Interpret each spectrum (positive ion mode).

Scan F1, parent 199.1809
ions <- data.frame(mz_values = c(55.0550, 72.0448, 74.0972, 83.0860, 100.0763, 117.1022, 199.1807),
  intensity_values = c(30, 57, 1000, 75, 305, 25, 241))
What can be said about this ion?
C11H23N2O+; most likely C11H22N2O as [M+H]+. No structure assigned. Class: Organic carbonic acids and derivatives. Confidence 0.96. Elutes at 785 s.
Annotated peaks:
  72.0448 C3H6NO+
  74.0972 C4H12N+
  83.0860 C6H11+
  100.0763 C5H10NO+ loss of C6H13N
  199.1807 C11H23N2O+ precursor
Possible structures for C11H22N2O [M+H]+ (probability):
  0.20 3-cyclohexyl-1,1-diethylurea, CCN(CC)C(=O)NC1CCCCC1
  0.80 other

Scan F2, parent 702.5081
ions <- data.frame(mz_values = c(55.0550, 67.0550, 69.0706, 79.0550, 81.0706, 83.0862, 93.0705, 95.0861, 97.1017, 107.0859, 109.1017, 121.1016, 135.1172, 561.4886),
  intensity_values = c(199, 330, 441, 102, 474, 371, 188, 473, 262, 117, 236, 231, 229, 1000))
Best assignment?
Fragments are those of a phosphatidylethanolamine. Mass fits PE 33:2, C38H72NO8P, as [M+H]+. Sum composition; the individual chains are not resolved. Elutes at 787 s.
Annotated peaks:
  55.0550 C4H7+
  67.0550 C5H7+
  69.0706 C5H9+
  79.0550 C6H7+
  81.0706 C6H9+
  83.0862 C6H11+
  93.0705 C7H9+
  95.0861 C7H11+
  97.1017 C7H13+
  107.0859 C8H11+
  109.1017 C8H13+
  121.1016 C9H13+
  135.1172 C10H15+

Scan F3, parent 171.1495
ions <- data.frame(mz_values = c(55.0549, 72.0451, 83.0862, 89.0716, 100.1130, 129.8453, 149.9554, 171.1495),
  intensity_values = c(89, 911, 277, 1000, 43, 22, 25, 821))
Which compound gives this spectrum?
C9H19N2O+; most likely C9H18N2O as [M+H]+. No structure assigned. Confidence 0.90. Elutes at 787 s.
Annotated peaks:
  55.0549 C4H7+
  72.0451 C3H6NO+ loss of C6H13N
  83.0862 C6H11+ loss of C3H8N2O
  89.0716 C3H9N2O+ loss of C6H10
  100.1130 C6H14N+ loss of C3H5NO
  171.1495 C9H19N2O+ precursor
Possible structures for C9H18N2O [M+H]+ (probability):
  0.28 3-Cyclohexyl-1,1-dimethylurea, CN(C)C(=O)NC1CCCCC1
  0.72 other

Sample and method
Species: Synechococcus elongatus
MS platform: Q Exactive HF
Preparation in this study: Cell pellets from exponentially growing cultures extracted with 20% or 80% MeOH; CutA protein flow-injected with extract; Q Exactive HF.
Sample metadata: genotype: wild type; extract: 80% methanol; treatment: CutA protein flow injection
Data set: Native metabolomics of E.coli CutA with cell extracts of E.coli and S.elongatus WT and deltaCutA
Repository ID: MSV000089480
